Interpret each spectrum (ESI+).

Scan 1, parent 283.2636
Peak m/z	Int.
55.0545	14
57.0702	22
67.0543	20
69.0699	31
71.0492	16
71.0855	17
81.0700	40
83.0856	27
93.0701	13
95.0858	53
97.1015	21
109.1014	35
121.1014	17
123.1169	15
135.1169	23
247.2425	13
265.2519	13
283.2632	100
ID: Likely formula C18H34O2 ([M+H]+, ion C18H35O2+). (p = 0.81). Retention time: 0.2 min.
Peak assignments: 55.0545 C4H7+; 57.0702 C4H9+; 67.0543 C5H7+; 69.0699 C5H9+; 71.0492 C4H7O+; 71.0855 C5H11+; 81.0700 C6H9+; 83.0856 C6H11+; 93.0701 C7H9+; 95.0858 C7H11+; 97.1015 C7H13+; 109.1014 C8H13+; 121.1014 C9H13+; 123.1169 C9H15+; 135.1169 C10H15+; 247.2425 C18H31+ (loss of 2 H2O); 283.2632 C18H35O2+ precursor

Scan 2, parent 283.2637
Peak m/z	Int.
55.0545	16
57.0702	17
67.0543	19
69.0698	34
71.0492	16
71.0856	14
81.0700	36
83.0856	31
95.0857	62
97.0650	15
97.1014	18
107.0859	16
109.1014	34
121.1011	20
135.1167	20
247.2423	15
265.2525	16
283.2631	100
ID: Likely formula C18H34O2 ([M+H]+, ion C18H35O2+). (p = 0.81). Retention time: 1.1 min.
Peak assignments: 55.0545 C4H7+; 57.0702 C4H9+; 67.0543 C5H7+; 69.0698 C5H9+; 71.0492 C4H7O+; 71.0856 C5H11+; 81.0700 C6H9+; 83.0856 C6H11+; 95.0857 C7H11+; 97.0650 C6H9O+; 97.1014 C7H13+; 107.0859 C8H11+; 109.1014 C8H13+; 121.1011 C9H13+; 135.1167 C10H15+; 247.2423 C18H31+ (loss of 2 H2O); 265.2525 C18H33O+ (loss of H2O); 283.2631 C18H35O2+ precursor

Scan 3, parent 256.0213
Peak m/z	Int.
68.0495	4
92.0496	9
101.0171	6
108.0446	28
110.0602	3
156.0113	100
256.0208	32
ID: [M+H]+, C9H9N3O2S2, Nc1ccc(S(=O)(=O)Nc2nccs2)cc1, Sulfathiazole [level 2]. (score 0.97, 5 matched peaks). Retention time: 2.8 min.
Peak assignments: 92.0496 C6H6N+; 101.0171 C3H5N2S+; 108.0446 C6H6NO+; 110.0602 C6H8NO+; 156.0113 C6H6NO2S+; 256.0208 C9H10N3O2S2+ precursor

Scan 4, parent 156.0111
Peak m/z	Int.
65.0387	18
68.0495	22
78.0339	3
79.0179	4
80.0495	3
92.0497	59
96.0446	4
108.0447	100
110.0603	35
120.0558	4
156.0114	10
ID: C6H7NO3S, seen as [M+H-H2O]+; assigned to Sulfanilic acid, Nc1ccc(S(=O)(=O)O)cc1. Likely class: Benzene and substituted derivatives. (p = 0.99). Retention time: 2.9 min.
Possible structures for C6H7NO3S [M+H-H2O]+ (probability): Sulfanilic acid, Nc1ccc(S(=O)(=O)O)cc1 (0.99); something else (0.01)
Peak assignments: 65.0387 C5H5+ (loss of CHNO2S); 68.0495 C4H6N+ (loss of C2O2S); 92.0497 C6H6N+ (loss of O2S); 108.0447 C6H6NO+ (loss of OS); 156.0114 C6H6NO2S+ precursor

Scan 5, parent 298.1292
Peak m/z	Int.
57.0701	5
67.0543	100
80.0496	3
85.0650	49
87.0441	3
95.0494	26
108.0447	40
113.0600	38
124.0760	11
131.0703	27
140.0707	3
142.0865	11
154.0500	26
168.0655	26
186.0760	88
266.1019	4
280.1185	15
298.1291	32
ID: Likely formula C14H19NO6 ([M+H]+, ion C14H20NO6+). (p = 0.74). Retention time: 3.2 min.
Peak assignments: 57.0701 C4H9+; 67.0543 C5H7+; 85.0650 C5H9O+; 95.0494 C6H7O+; 108.0447 C6H6NO+; 113.0600 C6H9O2+; 124.0760 C7H10NO+; 131.0703 C6H11O3+; 142.0865 C7H12NO2+; 154.0500 C7H8NO3+; 168.0655 C8H10NO3+; 186.0760 C8H12NO4+; 266.1019 C13H16NO5+ (loss of CH4O); 280.1185 C14H18NO5+ (loss of H2O); 298.1291 C14H20NO6+ precursor

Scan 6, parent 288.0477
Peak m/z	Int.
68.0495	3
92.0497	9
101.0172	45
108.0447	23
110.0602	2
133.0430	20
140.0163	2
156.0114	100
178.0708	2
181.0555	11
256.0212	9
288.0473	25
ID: Likely formula C10H13N3O3S2 ([M+H]+, ion C10H14N3O3S2+). Likely class: Benzene and substituted derivatives. (p = 0.98). Retention time: 3.3 min.
Peak assignments: 92.0497 C6H6N+; 101.0172 C3H5N2S+; 108.0447 C6H6NO+; 133.0430 C4H9N2OS+; 156.0114 C6H6NO2S+; 181.0555 C9H11NOS+•; 256.0212 C9H10N3O2S2+ (loss of CH4O); 288.0473 C10H14N3O3S2+ precursor

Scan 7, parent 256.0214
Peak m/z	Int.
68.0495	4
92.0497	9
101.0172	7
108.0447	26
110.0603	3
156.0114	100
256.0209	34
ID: C9H9N3O2S2, seen as [M+H]+; assigned to Sulfathiazole, Nc1ccc(S(=O)(=O)Nc2nccs2)cc1. (p = 0.97). Retention time: 3.4 min.
Possible structures for C9H9N3O2S2 [M+H]+ (probability): Sulfathiazole, Nc1ccc(S(=O)(=O)Nc2nccs2)cc1 (0.97); something else (0.03)
Peak assignments: 92.0497 C6H6N+; 101.0172 C3H5N2S+; 108.0447 C6H6NO+; 156.0114 C6H6NO2S+; 256.0209 C9H10N3O2S2+ precursor

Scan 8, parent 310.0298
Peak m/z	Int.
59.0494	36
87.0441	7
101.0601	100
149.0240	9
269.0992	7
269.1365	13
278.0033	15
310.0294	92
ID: Likely formula C10H13N3O3S2 ([M+Na]+, ion C10H13N3NaO3S2+). Another ion of the same compound would help confirm this. (p = 0.91). Retention time: 3.4 min.
Peak assignments: 59.0494 C3H7O+; 87.0441 C4H7O2+; 101.0601 C5H9O2+; 149.0240 C8H5O3+; 278.0033 C9H9N3NaO2S2+ (loss of CH4O); 310.0294 C10H13N3NaO3S2+ precursor

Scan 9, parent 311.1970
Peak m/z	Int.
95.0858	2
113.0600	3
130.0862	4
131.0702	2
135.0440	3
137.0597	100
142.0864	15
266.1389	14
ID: Likely formula C16H23NO4 ([M+NH4]+, ion C16H27N2O4+). (p = 0.72). Retention time: 3.6 min.
Peak assignments: 130.0862 C6H12NO2+; 137.0597 C8H9O2+; 142.0864 C7H12NO2+; 266.1389 C14H20NO4+ (loss of C2H7N)

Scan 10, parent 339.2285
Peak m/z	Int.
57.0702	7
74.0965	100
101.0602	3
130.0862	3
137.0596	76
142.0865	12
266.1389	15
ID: Likely formula C18H30N2O4 ([M+H]+, ion C18H31N2O4+). (p = 0.88). Retention time: 3.7 min.
Peak assignments: 57.0702 C4H9+; 74.0965 C4H12N+; 137.0596 C8H9O2+; 142.0865 C7H12NO2+; 266.1389 C14H20NO4+ (loss of C4H11N)

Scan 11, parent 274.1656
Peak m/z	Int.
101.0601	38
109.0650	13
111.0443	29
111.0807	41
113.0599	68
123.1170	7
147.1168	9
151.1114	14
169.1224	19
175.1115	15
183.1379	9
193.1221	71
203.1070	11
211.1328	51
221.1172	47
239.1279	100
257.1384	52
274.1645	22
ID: Ion formula C13H24NO5+; adduct and structure open. (p = 1.00). Retention time: 4.5 min.
Peak assignments: 101.0601 C5H9O2+; 109.0650 C7H9O+; 111.0443 C6H7O2+; 111.0807 C7H11O+; 113.0599 C6H9O2+; 123.1170 C9H15+; 147.1168 C11H15+; 151.1114 C10H15O+; 169.1224 C10H17O2+; 175.1115 C12H15O+ (loss of CH9NO4); 183.1379 C11H19O2+ (loss of C2H5NO3); 193.1221 C12H17O2+ (loss of CH7NO3); 203.1070 C13H15O2+ (loss of H9NO3); 211.1328 C12H19O3+ (loss of CH5NO2); 221.1172 C13H17O3+ (loss of 2 H2O + NH3); 239.1279 C13H19O4+ (loss of H2O + NH3); 257.1384 C13H21O5+ (loss of NH3); 274.1645 C13H24NO5+ precursor

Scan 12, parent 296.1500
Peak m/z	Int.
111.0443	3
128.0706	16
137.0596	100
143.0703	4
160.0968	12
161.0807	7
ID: Ion formula C15H22NO5+; adduct and structure open. (p = 1.00). Retention time: 4.6 min.
Peak assignments: 128.0706 C6H10NO2+; 137.0596 C8H9O2+; 160.0968 C7H14NO3+; 161.0807 C7H13O4+

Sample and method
Mass spectrometer: Q Exactive
Sample: method: positive mode, Q Exactive, MS2 DDA; run type: pooled QC
Project: DOM LCMS Interlab Ring Trial - Lab 2
